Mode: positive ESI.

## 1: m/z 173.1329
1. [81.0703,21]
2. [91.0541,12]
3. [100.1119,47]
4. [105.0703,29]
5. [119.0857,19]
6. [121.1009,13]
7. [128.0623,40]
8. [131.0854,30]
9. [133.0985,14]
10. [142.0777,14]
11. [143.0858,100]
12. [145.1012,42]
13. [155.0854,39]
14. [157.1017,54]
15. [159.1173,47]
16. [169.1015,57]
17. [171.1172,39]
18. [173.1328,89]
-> The ion is C13H17+. Confidence 0.98.
Fragment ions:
- 173.1328 = C13H17+ precursor
- 159.1173 = C12H15+ (CH2 lost)
- 157.1017 = C12H13+ (CH4 lost)
- 145.1012 = C11H13+ (C2H4 lost)
- 143.0858 = C11H11+ (C2H6 lost)
- 131.0854 = C10H11+ (C3H6 lost)
- 121.1009 = C9H13+ (C4H4 lost)
- 119.0857 = C9H11+ (C4H6 lost)
- 105.0703 = C8H9+ (C5H8 lost)
- 91.0541 = C7H7+ (C6H10 lost)
- 81.0703 = C6H9+ (C7H8 lost)

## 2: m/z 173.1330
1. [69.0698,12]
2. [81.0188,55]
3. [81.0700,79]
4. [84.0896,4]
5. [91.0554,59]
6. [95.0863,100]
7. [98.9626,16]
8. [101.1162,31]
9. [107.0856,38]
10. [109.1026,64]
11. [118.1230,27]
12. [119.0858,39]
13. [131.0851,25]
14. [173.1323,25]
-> The ion is C13H17+. Confidence 0.95.
Fragment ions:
- 173.1323 = C13H17+ precursor
- 131.0851 = C10H11+ (C3H6 lost)
- 119.0858 = C9H11+ (C4H6 lost)
- 107.0856 = C8H11+ (C5H6 lost)
- 95.0863 = C7H11+ (C6H6 lost)
- 91.0554 = C7H7+ (C6H10 lost)
- 81.0700 = C6H9+ (C7H8 lost)
- 69.0698 = C5H9+

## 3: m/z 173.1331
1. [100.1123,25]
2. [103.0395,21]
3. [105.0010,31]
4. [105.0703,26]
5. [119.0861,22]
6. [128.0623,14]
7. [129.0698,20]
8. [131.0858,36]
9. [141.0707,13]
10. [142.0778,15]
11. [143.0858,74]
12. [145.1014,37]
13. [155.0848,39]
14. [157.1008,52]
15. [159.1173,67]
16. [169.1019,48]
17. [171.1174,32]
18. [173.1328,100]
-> The ion is C13H17+. Confidence 0.98.
Fragment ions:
- 173.1328 = C13H17+ precursor
- 159.1173 = C12H15+ (CH2 lost)
- 157.1008 = C12H13+ (CH4 lost)
- 145.1014 = C11H13+ (C2H4 lost)
- 143.0858 = C11H11+ (C2H6 lost)
- 131.0858 = C10H11+ (C3H6 lost)
- 129.0698 = C10H9+ (C3H8 lost)
- 119.0861 = C9H11+ (C4H6 lost)
- 105.0703 = C8H9+ (C5H8 lost)

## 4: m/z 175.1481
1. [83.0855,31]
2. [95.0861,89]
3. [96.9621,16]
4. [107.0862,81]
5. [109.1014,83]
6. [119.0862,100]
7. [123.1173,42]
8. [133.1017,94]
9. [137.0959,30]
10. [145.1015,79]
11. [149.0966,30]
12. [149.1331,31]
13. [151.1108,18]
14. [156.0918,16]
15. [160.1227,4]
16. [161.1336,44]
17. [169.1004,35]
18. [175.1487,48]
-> The ion is C13H19+. Confidence 0.99.
Chance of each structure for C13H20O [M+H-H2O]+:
- Ionone, CC(=O)C=CC1C(C)=CCCC1(C)C (0.30)
- other (0.70)
Fragment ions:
- 175.1487 = C13H19+ precursor
- 161.1336 = C12H17+ (CH2 lost)
- 149.1331 = C11H17+ (C2H2 lost)
- 145.1015 = C11H13+ (C2H6 lost)
- 133.1017 = C10H13+ (C3H6 lost)
- 123.1173 = C9H15+ (C4H4 lost)
- 119.0862 = C9H11+ (C4H8 lost)
- 109.1014 = C8H13+ (C5H6 lost)
- 107.0862 = C8H11+ (C5H8 lost)
- 95.0861 = C7H11+ (C6H8 lost)
- 83.0855 = C6H11+ (C7H8 lost)

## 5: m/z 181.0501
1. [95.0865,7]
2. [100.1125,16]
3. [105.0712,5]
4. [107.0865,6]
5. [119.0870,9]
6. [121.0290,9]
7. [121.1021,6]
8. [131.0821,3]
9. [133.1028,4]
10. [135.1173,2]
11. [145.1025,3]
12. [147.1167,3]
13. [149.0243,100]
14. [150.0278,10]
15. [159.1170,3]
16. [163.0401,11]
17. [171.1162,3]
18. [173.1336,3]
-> Ion C9H9O4+, likely [M+H]+ of C9H8O4; structure open. Confidence 0.95.
Chance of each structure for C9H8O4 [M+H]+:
- Aspirin, CC(=O)Oc1ccccc1C(=O)O (0.11)
- methyl 3-(2-formylfuran-3-yl)prop-2-enoate, COC(=O)C=Cc1ccoc1C=O (0.05)
- 2-ethenoxy-5-methoxycyclohexa-2,5-diene-1,4-dione, C=COC1=CC(=O)C(OC)=CC1=O (0.03)
- other (0.81)
Fragment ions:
- 163.0401 = C9H7O3+ (H2O lost)
- 149.0243 = C8H5O3+ (CH4O lost)
- 121.0290 = C7H5O2+ (C2H4O2 lost)

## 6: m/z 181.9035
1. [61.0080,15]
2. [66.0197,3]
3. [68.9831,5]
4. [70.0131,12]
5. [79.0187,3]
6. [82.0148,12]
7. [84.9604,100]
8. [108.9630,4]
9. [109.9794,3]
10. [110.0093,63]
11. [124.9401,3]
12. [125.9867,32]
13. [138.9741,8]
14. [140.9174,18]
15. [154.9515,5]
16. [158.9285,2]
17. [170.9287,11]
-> Unassigned.

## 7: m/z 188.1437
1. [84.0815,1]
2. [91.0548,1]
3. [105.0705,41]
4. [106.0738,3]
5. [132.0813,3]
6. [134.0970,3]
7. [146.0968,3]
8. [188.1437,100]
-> The ion is C13H18N+. Confidence 0.98.
Fragment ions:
- 188.1437 = C13H18N+ precursor
- 146.0968 = C10H12N+ (C3H6 lost)
- 134.0970 = C9H12N+ (C4H6 lost)
- 132.0813 = C9H10N+ (C4H8 lost)
- 105.0705 = C8H9+ (C5H9N lost)

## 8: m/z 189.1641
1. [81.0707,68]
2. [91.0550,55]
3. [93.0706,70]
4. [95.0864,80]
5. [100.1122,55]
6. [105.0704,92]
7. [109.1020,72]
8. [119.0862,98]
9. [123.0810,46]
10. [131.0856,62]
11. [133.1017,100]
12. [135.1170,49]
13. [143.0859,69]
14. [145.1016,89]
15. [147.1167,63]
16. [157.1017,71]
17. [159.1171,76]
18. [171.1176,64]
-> The ion is C14H21+. Confidence 1.00.
Fragment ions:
- 159.1171 = C12H15+ (C2H6 lost)
- 147.1167 = C11H15+ (C3H6 lost)
- 145.1016 = C11H13+ (C3H8 lost)
- 135.1170 = C10H15+ (C4H6 lost)
- 133.1017 = C10H13+ (C4H8 lost)
- 131.0856 = C10H11+ (C4H10 lost)
- 119.0862 = C9H11+ (C5H10 lost)
- 109.1020 = C8H13+ (C6H8 lost)
- 105.0704 = C8H9+ (C6H12 lost)
- 95.0864 = C7H11+ (C7H10 lost)
- 93.0706 = C7H9+ (C7H12 lost)
- 91.0550 = C7H7+ (C7H14 lost)
- 81.0707 = C6H9+

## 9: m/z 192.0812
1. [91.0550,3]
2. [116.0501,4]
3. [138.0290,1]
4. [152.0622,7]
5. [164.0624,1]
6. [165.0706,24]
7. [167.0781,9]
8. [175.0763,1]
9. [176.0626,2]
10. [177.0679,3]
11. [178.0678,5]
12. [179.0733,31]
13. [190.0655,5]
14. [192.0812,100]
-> Ion C14H10N+, likely [M+H]+ of C14H9N; structure open. Confidence 0.98.
Chance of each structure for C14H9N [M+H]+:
- 2-phenylcyclohepta-1,3,5,6-tetraene-1-carbonitrile, N#CC1=C(c2ccccc2)C=CC=C=C1 (0.11)
- other (0.89)
Fragment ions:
- 192.0812 = C14H10N+ precursor
- 179.0733 = C13H9N+•
- 165.0706 = C13H9+ (HCN lost)
- 152.0622 = C12H8+•
- 116.0501 = C8H6N+ (C6H4 lost)

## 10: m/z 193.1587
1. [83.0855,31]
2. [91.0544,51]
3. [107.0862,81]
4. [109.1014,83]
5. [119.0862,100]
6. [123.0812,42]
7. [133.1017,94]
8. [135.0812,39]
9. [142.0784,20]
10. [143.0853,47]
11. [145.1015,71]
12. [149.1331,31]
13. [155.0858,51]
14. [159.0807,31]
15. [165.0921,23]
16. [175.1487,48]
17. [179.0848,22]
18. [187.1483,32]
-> The ion is C13H21O+. Confidence 0.99.
Fragment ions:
- 175.1487 = C13H19+ (H2O lost)
- 149.1331 = C11H17+ (C2H4O lost)
- 145.1015 = C11H13+ (C2H8O lost)
- 135.0812 = C9H11O+ (C4H10 lost)
- 133.1017 = C10H13+ (C3H8O lost)
- 123.0812 = C8H11O+ (C5H10 lost)
- 119.0862 = C9H11+ (C4H10O lost)
- 109.1014 = C8H13+ (C5H8O lost)
- 107.0862 = C8H11+ (C5H10O lost)
- 91.0544 = C7H7+
- 83.0855 = C6H11+

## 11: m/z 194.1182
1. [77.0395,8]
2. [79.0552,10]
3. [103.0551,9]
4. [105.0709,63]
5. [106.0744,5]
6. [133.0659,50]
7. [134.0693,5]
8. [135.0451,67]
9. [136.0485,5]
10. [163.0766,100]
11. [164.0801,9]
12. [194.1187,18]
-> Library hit: 3,4-Methylenedioxy-N-methylamphetamine (MDMA); C11H15NO2; [M+H]+; CNC(C)Cc1ccc2c(c1)OCO2. Could also be CCC(=O)NCCc1ccc(O)cc1.
Fragment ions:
- 194.1187 = C11H16NO2+ precursor
- 163.0766 = C10H11O2+ (CH5N lost)
- 135.0451 = C8H7O2+ (C3H9N lost)
- 133.0659 = C9H9O+ (C2H7NO lost)
- 105.0709 = C8H9+ (C3H7NO2 lost)
- 103.0551 = C8H7+ (C3H9NO2 lost)
- 79.0552 = C6H7+
- 77.0395 = C6H5+

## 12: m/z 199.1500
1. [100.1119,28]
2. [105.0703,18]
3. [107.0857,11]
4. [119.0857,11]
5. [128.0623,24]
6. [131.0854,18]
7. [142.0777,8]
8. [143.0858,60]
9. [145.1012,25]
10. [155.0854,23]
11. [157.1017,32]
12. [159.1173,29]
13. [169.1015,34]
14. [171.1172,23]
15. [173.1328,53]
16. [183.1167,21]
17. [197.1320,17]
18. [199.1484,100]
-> The ion is C15H19+. Confidence 0.91.
Fragment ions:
- 199.1484 = C15H19+ precursor
- 183.1167 = C14H15+ (CH4 lost)
- 173.1328 = C13H17+ (C2H2 lost)
- 171.1172 = C13H15+ (C2H4 lost)
- 169.1015 = C13H13+ (C2H6 lost)
- 159.1173 = C12H15+ (C3H4 lost)
- 157.1017 = C12H13+ (C3H6 lost)
- 155.0854 = C12H11+ (C3H8 lost)
- 145.1012 = C11H13+ (C4H6 lost)
- 143.0858 = C11H11+ (C4H8 lost)
- 142.0777 = C11H10+•
- 131.0854 = C10H11+ (C5H8 lost)
- 128.0623 = C10H8+•
- 119.0857 = C9H11+ (C6H8 lost)
- 107.0857 = C8H11+ (C7H8 lost)
- 105.0703 = C8H9+ (C7H10 lost)
